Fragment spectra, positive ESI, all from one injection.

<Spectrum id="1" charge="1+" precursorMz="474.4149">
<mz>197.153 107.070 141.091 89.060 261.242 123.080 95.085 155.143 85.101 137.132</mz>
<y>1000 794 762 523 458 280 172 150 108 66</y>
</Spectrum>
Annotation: Ion C27H56NO5+, likely [M+NH4]+ of C27H52O5; structure open. Estimated probability 0.99. Retention 7.2 min.
Peak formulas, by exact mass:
  261.242: C15H33O3+
  197.153: C12H21O2+
  155.143: C10H19O+
  141.091: C8H13O2+
  137.132: C10H17+
  123.080: C8H11O+
  107.070: C4H11O3+
  95.085: C7H11+
  85.101: C6H13+

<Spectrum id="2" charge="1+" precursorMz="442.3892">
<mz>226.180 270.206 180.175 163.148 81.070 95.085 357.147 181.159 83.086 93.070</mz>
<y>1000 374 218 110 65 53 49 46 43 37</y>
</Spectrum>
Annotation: Composition C26H52NO4+; not identified further. Estimated probability 0.94. Retention 7.0 min.
Peak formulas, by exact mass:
  270.206: C15H28NO3+ loss of C11H24O
  226.180: C13H24NO2+
  181.159: C12H21O+
  180.175: C12H22N+
  163.148: C12H19+
  95.085: C7H11+
  83.086: C6H11+
  81.070: C6H9+

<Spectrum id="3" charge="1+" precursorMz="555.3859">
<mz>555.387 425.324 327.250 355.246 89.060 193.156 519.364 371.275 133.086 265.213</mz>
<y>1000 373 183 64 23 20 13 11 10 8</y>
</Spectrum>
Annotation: Ion C29H56NaO8+, likely [M+Na]+ of C29H56O8; structure open. Another ion of the same compound would help confirm this. Estimated probability 0.93. Retention 6.7 min.
Peak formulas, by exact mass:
  555.387: precursor
  425.324: C23H46NaO5+ loss of C6H10O3
  355.246: C18H36NaO5+
  327.250: C17H36NaO4+
  193.156: C11H22NaO+

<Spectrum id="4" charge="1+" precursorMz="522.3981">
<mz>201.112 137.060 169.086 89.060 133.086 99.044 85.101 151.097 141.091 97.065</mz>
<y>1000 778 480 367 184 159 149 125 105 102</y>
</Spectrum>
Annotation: Ion C27H56NO8+, likely [M+NH4]+ of C27H52O8; structure open. Estimated probability 0.97. Retention 6.5 min.
Peak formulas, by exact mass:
  201.112: C10H17O4+
  169.086: C9H13O3+
  151.097: C6H15O4+
  141.091: C8H13O2+
  137.060: C8H9O2+
  99.044: C5H7O2+
  97.065: C6H9O+
  85.101: C6H13+

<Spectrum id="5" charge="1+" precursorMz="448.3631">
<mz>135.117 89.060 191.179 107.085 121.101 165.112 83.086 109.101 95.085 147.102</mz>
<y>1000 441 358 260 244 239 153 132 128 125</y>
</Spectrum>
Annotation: Ion C24H50NO6+, likely [M+NH4]+ of C24H46O6; structure open. Estimated probability 0.91. Retention 5.9 min.
Peak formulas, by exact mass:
  191.179: C14H23+
  165.112: C7H17O4+
  147.102: C7H15O3+
  135.117: C10H15+
  121.101: C9H13+
  109.101: C8H13+
  107.085: C8H11+
  95.085: C7H11+
  83.086: C6H11+

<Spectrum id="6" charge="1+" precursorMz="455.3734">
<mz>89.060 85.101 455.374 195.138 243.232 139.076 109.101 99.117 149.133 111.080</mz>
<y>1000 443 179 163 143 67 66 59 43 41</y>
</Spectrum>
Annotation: Best formula C27H50O5 as [M+H]+; not identified further. Retention 7.1 min.
Peak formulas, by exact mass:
  455.374: precursor
  243.232: C15H31O2+
  195.138: C12H19O2+
  149.133: C11H17+
  139.076: C8H11O2+
  111.080: C7H11O+
  109.101: C8H13+
  99.117: C7H15+
  85.101: C6H13+

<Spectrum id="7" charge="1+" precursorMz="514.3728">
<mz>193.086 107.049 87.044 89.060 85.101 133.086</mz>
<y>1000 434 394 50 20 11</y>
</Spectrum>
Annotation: Ion C28H52NO7+, likely [M+NH4]+ of C28H48O7; structure open. Estimated probability 0.91. Retention 6.3 min.
Peak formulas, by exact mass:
  193.086: C11H13O3+
  107.049: C7H7O+
  87.044: C4H7O2+
Chance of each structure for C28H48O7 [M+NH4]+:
  CCCCCCCCCCCOCCOCCOCCOCCOC(=O)CCc1ccc(O)cc1 (in silico), p=19%
  something else, p=81%

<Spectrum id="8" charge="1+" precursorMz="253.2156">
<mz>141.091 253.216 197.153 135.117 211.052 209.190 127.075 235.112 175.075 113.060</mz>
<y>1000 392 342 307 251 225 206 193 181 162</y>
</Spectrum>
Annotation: Composition C16H29O2+; not identified further. Estimated probability 0.98. Retention 5.7 min.
Peak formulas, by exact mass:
  253.216: precursor
  209.190: C14H25O+ loss of C2H4O
  197.153: C12H21O2+ loss of C4H8
  141.091: C8H13O2+ loss of C8H16
  135.117: C10H15+ loss of C6H14O2
  127.075: C7H11O2+ loss of C9H18
  113.060: C6H9O2+ loss of C10H20

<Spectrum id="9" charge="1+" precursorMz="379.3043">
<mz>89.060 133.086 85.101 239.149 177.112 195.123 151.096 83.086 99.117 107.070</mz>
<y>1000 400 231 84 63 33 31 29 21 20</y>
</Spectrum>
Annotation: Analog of Laureth-5 (CCCCCCCCCCCCOCCOCCOCCOCCOCCO); mass difference -28.0313, -C2H4. Formula C20H42O6, [M+H]+. Suggests C2H4 fewer (chain two carbons shorter). The formula is firmer than the structure. Retention 6.0 min.
Peak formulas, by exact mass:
  239.149: C10H23O6+ loss of C10H20
  195.123: C8H19O5+ loss of C12H24O
  177.112: C8H17O4+
  151.096: C6H15O4+
  133.086: C6H13O3+
  99.117: C7H15+
  89.060: C4H9O2+
  85.101: C6H13+
  83.086: C6H11+

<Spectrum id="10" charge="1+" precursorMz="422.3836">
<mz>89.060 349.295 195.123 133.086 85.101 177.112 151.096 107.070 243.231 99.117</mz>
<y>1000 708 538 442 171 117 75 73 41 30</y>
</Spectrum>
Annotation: Ion C23H52NO5+, likely [M+NH4]+ of C23H48O5; structure open. Class: Organooxygen compounds. Estimated probability 0.94. Retention 6.8 min.
Peak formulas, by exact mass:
  349.295: C19H41O5+ loss of C4H11N
  195.123: C8H19O5+
  151.096: C6H15O4+
  107.070: C4H11O3+
  85.101: C6H13+
Chance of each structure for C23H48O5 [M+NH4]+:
  2-[2-[2-(2-pentadecoxyethoxy)ethoxy]ethoxy]ethanol, CCCCCCCCCCCCCCCOCCOCCOCCOCCO, p=52%
  something else, p=48%

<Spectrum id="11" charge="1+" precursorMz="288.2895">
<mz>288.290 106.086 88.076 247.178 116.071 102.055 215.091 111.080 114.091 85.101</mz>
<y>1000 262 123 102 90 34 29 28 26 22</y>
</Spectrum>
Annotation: Composition C17H38NO2+; not identified further. Estimated probability 1.00. Retention 5.4 min.
Peak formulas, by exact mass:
  288.290: precursor
  111.080: C7H11O+ loss of C10H27NO
  85.101: C6H13+

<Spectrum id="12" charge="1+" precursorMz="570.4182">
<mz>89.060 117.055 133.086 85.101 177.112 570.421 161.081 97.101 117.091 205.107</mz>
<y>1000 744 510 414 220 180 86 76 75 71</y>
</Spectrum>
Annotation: Ion C28H60NO10+, likely [M+NH4]+ of C28H56O10; structure open. Class: Carboxylic acids and derivatives. Estimated probability 0.90. Retention 6.3 min.
Peak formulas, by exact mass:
  570.421: precursor
  205.107: C9H17O5+
  177.112: C8H17O4+
  161.081: C7H13O4+
  133.086: C6H13O3+
  117.091: C6H13O2+
  117.055: C5H9O3+
  97.101: C7H13+
  89.060: C4H9O2+
  85.101: C6H13+

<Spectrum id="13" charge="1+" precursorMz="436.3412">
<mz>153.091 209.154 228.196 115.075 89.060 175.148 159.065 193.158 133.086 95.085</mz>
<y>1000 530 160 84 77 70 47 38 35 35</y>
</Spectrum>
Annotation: Tentative composition C26H46NO4+. Estimated probability 0.77. Retention 6.4 min.
Peak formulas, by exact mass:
  228.196: C13H26NO2+
  209.154: C13H21O2+
  175.148: C13H19+
  159.065: C7H11O4+
  153.091: C9H13O2+
  115.075: C6H11O2+

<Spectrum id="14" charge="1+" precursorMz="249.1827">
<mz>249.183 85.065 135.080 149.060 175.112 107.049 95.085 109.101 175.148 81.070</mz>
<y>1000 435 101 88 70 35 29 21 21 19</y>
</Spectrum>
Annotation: Ion C14H26NaO2+, likely [M+Na]+ of C14H26O2; structure open. Another ion of the same compound would help confirm this. Estimated probability 0.91. Retention 5.7 min.
Peak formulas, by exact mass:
  249.183: precursor
  175.148: C13H19+ loss of CH7NaO2
  109.101: C8H13+ loss of C6H13NaO2
  95.085: C7H11+ loss of C7H15NaO2
  85.065: C5H9O+ loss of C9H17NaO
  81.070: C6H9+ loss of C8H17NaO2

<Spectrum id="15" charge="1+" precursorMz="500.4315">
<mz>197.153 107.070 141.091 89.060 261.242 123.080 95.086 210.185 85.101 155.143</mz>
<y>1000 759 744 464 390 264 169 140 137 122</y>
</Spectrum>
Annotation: Tentative composition C29H58NO5+. Estimated probability 0.54. Retention 7.2 min.
Peak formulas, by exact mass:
  261.242: C15H33O3+
  210.185: C13H24NO+
  197.153: C12H21O2+
  155.143: C10H19O+
  141.091: C8H13O2+
  123.080: C8H11O+
  107.070: C4H11O3+
  95.086: C7H11+
  85.101: C6H13+

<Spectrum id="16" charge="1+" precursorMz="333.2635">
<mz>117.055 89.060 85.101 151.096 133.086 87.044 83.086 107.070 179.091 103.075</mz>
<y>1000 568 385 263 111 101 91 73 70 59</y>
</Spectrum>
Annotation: Ion C18H37O5+, likely [M+H]+ of C18H36O5; structure open. Estimated probability 0.91. Retention 6.3 min.
Peak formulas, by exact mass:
  179.091: C7H15O5+ loss of C11H22
  151.096: C6H15O4+ loss of C12H22O
  117.055: C5H9O3+
  107.070: C4H11O3+
  103.075: C5H11O2+
  87.044: C4H7O2+
  85.101: C6H13+
  83.086: C6H11+

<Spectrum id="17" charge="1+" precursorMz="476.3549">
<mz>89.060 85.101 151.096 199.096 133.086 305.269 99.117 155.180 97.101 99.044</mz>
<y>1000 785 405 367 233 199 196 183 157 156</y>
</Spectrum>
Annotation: Composition C23H51NNaO7+; not identified further. Another ion of the same compound would help confirm this. Estimated probability 0.95. Retention 6.5 min.
Peak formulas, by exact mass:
  305.269: C17H37O4+ loss of C6H14NNaO3
  199.096: C10H15O4+
  155.180: C11H23+
  151.096: C6H15O4+
  133.086: C6H13O3+
  99.117: C7H15+
  99.044: C5H7O2+
  97.101: C7H13+
  89.060: C4H9O2+
  85.101: C6H13+

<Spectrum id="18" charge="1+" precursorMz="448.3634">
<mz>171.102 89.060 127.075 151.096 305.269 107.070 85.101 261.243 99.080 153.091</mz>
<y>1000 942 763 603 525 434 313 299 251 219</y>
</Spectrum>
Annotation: Ion C24H50NO6+, likely [M+NH4]+ of C24H46O6; structure open. Estimated probability 0.95. Retention 6.5 min.
Peak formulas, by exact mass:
  305.269: C17H37O4+ loss of C7H13NO2
  261.243: C15H33O3+ loss of C9H17NO3
  171.102: C9H15O3+
  153.091: C9H13O2+
  151.096: C6H15O4+
  127.075: C7H11O2+
  107.070: C4H11O3+
  99.080: C6H11O+
  85.101: C6H13+

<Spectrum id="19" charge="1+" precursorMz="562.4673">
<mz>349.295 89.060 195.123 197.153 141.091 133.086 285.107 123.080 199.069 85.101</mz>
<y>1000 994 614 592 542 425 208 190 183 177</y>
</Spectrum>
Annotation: Ion C31H64NO7+, likely [M+NH4]+ of C31H60O7; structure open. Estimated probability 0.99. Retention 7.0 min.
Peak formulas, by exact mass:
  349.295: C19H41O5+
  197.153: C12H21O2+
  195.123: C8H19O5+
  141.091: C8H13O2+
  123.080: C8H11O+
  85.101: C6H13+

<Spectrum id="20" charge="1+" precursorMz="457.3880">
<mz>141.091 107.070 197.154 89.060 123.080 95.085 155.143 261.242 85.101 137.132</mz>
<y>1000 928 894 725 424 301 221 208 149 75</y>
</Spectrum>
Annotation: Tentative composition C27H53O5+. Estimated probability 0.50. Retention 7.2 min.
Peak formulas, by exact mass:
  261.242: C15H33O3+ loss of C12H20O2
  197.154: C12H21O2+
  155.143: C10H19O+
  141.091: C8H13O2+
  137.132: C10H17+
  123.080: C8H11O+
  107.070: C4H11O3+
  95.085: C7H11+
  85.101: C6H13+

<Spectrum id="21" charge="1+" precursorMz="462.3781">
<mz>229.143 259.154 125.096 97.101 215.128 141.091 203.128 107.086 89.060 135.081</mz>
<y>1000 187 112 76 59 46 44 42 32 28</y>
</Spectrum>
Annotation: Ion C25H52NO6+, likely [M+NH4]+ of C25H48O6; structure open. Class: Fatty Acyls. Estimated probability 0.96. Retention 6.8 min.
Peak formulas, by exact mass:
  229.143: C12H21O4+
  215.128: C11H19O4+
  203.128: C10H19O4+
  141.091: C8H13O2+
  125.096: C8H13O+
  107.086: C8H11+
  97.101: C7H13+

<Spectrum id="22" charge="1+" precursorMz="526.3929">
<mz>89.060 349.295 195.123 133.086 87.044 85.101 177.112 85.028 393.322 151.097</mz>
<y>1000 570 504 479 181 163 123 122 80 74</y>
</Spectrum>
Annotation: Ion C26H56NO9+, likely [M+NH4]+ of C26H52O9; structure open. Class: Organooxygen compounds. Estimated probability 0.99. Retention 6.0 min.
Peak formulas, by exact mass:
  393.322: C21H45O6+ loss of C5H11NO3
  349.295: C19H41O5+ loss of C7H15NO4
  195.123: C8H19O5+
  177.112: C8H17O4+
  151.097: C6H15O4+
  133.086: C6H13O3+
  89.060: C4H9O2+
  87.044: C4H7O2+
  85.101: C6H13+
  85.028: C4H5O2+

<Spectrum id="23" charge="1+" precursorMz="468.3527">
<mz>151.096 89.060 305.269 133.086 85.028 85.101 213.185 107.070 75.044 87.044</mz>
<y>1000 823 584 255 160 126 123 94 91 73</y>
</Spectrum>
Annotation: Ion C23H50NO8+, likely [M+NH4]+ of C23H46O8; structure open. Class: Organooxygen compounds. Estimated probability 0.96. Retention 5.9 min.
Peak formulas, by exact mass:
  305.269: C17H37O4+ loss of C6H13NO4
  213.185: C13H25O2+
  151.096: C6H15O4+
  133.086: C6H13O3+
  107.070: C4H11O3+
  89.060: C4H9O2+
  87.044: C4H7O2+
  85.101: C6H13+
  85.028: C4H5O2+
  75.044: C3H7O2+

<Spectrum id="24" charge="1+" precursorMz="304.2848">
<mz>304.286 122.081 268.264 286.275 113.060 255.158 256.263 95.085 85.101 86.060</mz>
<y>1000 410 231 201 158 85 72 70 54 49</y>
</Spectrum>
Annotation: Ion C17H38NO3+, likely [M+H]+ of C17H37NO3; structure open. Estimated probability 0.74. Retention 5.4 min.
Peak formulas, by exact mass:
  304.286: precursor
  286.275: C17H36NO2+ loss of H2O
  268.264: C17H34NO+ loss of 2 H2O
  256.263: C16H34NO+ loss of CH4O2
  122.081: C4H12NO3+ loss of C13H26
  113.060: C6H9O2+ loss of C11H29NO
  95.085: C7H11+
  86.060: C4H8NO+
  85.101: C6H13+
Chance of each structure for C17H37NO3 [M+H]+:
  N,N-bis(2-hydroxyethyl)tridecan-1-amine oxide, CCCCCCCCCCCCC[N+]([O-])(CCO)CCO, p=13%
  something else, p=87%

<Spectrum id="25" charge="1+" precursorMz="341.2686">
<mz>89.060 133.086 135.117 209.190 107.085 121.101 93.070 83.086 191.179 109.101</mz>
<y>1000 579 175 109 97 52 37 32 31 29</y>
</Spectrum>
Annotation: Ion C20H37O4+, likely [M+H]+ of C20H36O4; structure open. Estimated probability 0.77. Retention 5.7 min.
Peak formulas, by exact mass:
  209.190: C14H25O+ loss of C6H12O3
  135.117: C10H15+
  121.101: C9H13+
  107.085: C8H11+

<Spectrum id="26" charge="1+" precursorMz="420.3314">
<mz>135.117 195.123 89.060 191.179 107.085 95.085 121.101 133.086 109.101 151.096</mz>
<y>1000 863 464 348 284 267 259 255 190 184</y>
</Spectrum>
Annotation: Ion C22H46NO6+, likely [M+NH4]+ of C22H42O6; structure open. Estimated probability 0.91. Retention 5.7 min.
Peak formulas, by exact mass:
  195.123: C8H19O5+
  191.179: C14H23+
  151.096: C6H15O4+
  135.117: C10H15+
  121.101: C9H13+
  109.101: C8H13+
  107.085: C8H11+
  95.085: C7H11+

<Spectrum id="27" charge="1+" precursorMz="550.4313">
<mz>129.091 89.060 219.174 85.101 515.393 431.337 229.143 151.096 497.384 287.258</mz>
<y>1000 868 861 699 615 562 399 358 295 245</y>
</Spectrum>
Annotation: Ion C29H60NO8+, likely [M+NH4]+ of C29H56O8; structure open. Estimated probability 0.99. Retention 6.7 min.
Peak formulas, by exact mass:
  515.393: C29H55O7+ loss of H2O + NH3
  497.384: C29H53O6+ loss of 2 H2O + NH3
  431.337: C24H47O6+ loss of C5H13NO2
  287.258: C17H35O3+
  229.143: C12H21O4+
  219.174: C15H23O+
  151.096: C6H15O4+
  129.091: C7H13O2+
  85.101: C6H13+

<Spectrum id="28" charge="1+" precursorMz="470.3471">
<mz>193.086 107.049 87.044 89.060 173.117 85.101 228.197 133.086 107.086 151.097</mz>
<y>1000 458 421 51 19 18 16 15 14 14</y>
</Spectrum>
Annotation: Tentative composition C26H48NO6+. Estimated probability 0.76. Retention 6.3 min.
Peak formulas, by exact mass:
  193.086: C11H13O3+
  107.049: C7H7O+
  87.044: C4H7O2+

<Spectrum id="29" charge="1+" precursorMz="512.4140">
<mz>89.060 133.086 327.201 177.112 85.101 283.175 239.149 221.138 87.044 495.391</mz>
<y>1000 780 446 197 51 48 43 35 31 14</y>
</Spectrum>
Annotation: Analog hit: Polidocanol | CCCCCCCCCCCCOCCOCCOCCOCCOCCOCCOCCOCCOCCO | [M+NH4]+ | delta -88.0524 | -C4H8O2. Likely C26H54O8, observed as [M+NH4]+. The formula is firmer than the structure. Retention 6.1 min.
Peak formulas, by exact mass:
  495.391: C26H55O8+ loss of NH3
  327.201: C14H31O8+ loss of C12H27N
  283.175: C12H27O7+
  239.149: C10H23O6+
  221.138: C10H21O5+
  177.112: C8H17O4+
  133.086: C6H13O3+
  89.060: C4H9O2+
  87.044: C4H7O2+
  85.101: C6H13+

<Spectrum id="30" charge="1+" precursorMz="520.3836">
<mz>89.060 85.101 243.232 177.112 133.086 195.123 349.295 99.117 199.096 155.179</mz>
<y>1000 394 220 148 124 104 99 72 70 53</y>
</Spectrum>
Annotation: Ion C27H54NO8+, likely [M+NH4]+ of C27H50O8; structure open. Class: Carboxylic acids and derivatives. Estimated probability 0.99. Retention 6.4 min.
Peak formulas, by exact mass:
  349.295: C19H41O5+ loss of C8H13NO3
  243.232: C15H31O2+
  199.096: C10H15O4+
  195.123: C8H19O5+
  155.179: C11H23+
  99.117: C7H15+
  85.101: C6H13+

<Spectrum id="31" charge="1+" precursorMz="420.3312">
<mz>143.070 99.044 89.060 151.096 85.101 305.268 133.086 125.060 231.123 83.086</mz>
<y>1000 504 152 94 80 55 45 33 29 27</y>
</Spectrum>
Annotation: Ion C22H46NO6+, likely [M+NH4]+ of C22H42O6; structure open. Estimated probability 0.98. Retention 6.3 min.
Peak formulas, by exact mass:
  305.268: C17H37O4+ loss of C5H9NO2
  151.096: C6H15O4+
  143.070: C7H11O3+
  99.044: C5H7O2+
  85.101: C6H13+

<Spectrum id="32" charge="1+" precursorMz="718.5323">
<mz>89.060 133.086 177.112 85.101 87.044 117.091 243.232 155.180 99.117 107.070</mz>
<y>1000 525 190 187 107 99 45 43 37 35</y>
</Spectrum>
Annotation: Ion C35H76NO13+, likely [M+NH4]+ of C35H72O13; structure open. Class: Organooxygen compounds. Estimated probability 0.96. Retention 6.1 min.
Peak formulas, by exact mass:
  243.232: C15H31O2+
  177.112: C8H17O4+
  155.180: C11H23+
  133.086: C6H13O3+
  117.091: C6H13O2+
  89.060: C4H9O2+
  87.044: C4H7O2+
  85.101: C6H13+
Chance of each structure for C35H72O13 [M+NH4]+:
  CCCCCCCCCCCOCCOCCOCCOCCOCCOCCOCCOCCOCCOCCOCCOCCO, p=48%
  something else, p=52%

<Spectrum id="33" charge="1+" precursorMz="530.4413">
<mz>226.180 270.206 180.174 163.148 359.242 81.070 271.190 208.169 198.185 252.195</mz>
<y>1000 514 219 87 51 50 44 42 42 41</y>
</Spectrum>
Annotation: Composition C30H60NO6+; not identified further. Estimated probability 0.93. Retention 6.8 min.
Peak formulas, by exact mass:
  359.242: C19H35O6+ loss of C11H25N
  271.190: C15H27O4+
  270.206: C15H28NO3+
  252.195: C15H26NO2+
  226.180: C13H24NO2+
  208.169: C13H22NO+
  198.185: C12H24NO+
  180.174: C12H22N+
  163.148: C12H19+
  81.070: C6H9+

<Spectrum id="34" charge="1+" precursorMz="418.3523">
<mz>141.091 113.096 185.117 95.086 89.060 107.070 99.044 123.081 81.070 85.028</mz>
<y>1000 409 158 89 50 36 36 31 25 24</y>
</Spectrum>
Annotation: Composition C23H48NO5+; not identified further. Estimated probability 0.99. Retention 6.7 min.
Peak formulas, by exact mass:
  185.117: C10H17O3+
  141.091: C8H13O2+
  113.096: C7H13O+
  95.086: C7H11+

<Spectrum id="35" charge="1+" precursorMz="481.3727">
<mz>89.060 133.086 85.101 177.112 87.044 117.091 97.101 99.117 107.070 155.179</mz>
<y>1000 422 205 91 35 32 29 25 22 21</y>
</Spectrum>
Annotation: Composition C25H53O8+; not identified further. Class: Organooxygen compounds. Estimated probability 0.98. Retention 6.1 min.
Peak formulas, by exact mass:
  177.112: C8H17O4+
  133.086: C6H13O3+
  89.060: C4H9O2+
  85.101: C6H13+

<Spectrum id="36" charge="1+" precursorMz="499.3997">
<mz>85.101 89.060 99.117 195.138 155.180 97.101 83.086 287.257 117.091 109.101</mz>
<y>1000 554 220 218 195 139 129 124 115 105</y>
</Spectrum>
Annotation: Tentative composition C29H55O6+. Estimated probability 0.59. Retention 7.0 min.
Peak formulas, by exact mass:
  287.257: C17H35O3+
  195.138: C12H19O2+
  155.180: C11H23+
  117.091: C6H13O2+
  109.101: C8H13+
  99.117: C7H15+
  97.101: C7H13+
  85.101: C6H13+
  83.086: C6H11+

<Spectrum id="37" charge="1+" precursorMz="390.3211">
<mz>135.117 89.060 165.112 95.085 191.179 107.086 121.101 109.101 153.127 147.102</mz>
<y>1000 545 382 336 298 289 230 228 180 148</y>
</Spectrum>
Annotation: Ion C21H44NO5+, likely [M+NH4]+ of C21H40O5; structure open. Estimated probability 0.90. Retention 5.8 min.
Peak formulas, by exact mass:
  191.179: C14H23+ loss of C7H21NO5
  165.112: C7H17O4+
  153.127: C10H17O+
  147.102: C7H15O3+
  135.117: C10H15+
  121.101: C9H13+
  109.101: C8H13+
  107.086: C8H11+
  95.085: C7H11+

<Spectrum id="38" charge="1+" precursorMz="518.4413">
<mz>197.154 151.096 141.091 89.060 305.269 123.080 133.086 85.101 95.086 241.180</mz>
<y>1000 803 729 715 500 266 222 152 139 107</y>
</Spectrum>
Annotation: Ion C29H60NO6+, likely [M+NH4]+ of C29H56O6; structure open. Estimated probability 0.99. Retention 7.1 min.
Peak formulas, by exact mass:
  305.269: C17H37O4+
  241.180: C14H25O3+
  197.154: C12H21O2+
  151.096: C6H15O4+
  141.091: C8H13O2+
  123.080: C8H11O+
  95.086: C7H11+
  85.101: C6H13+

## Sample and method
Source given for the study: environmental samples
MS platform: Q Exactive
This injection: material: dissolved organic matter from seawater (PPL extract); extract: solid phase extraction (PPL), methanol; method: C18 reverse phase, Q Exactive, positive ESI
Study: Lab ETNP 2017 and 2018
Keywords: DOM, marine metabolomes
Accession: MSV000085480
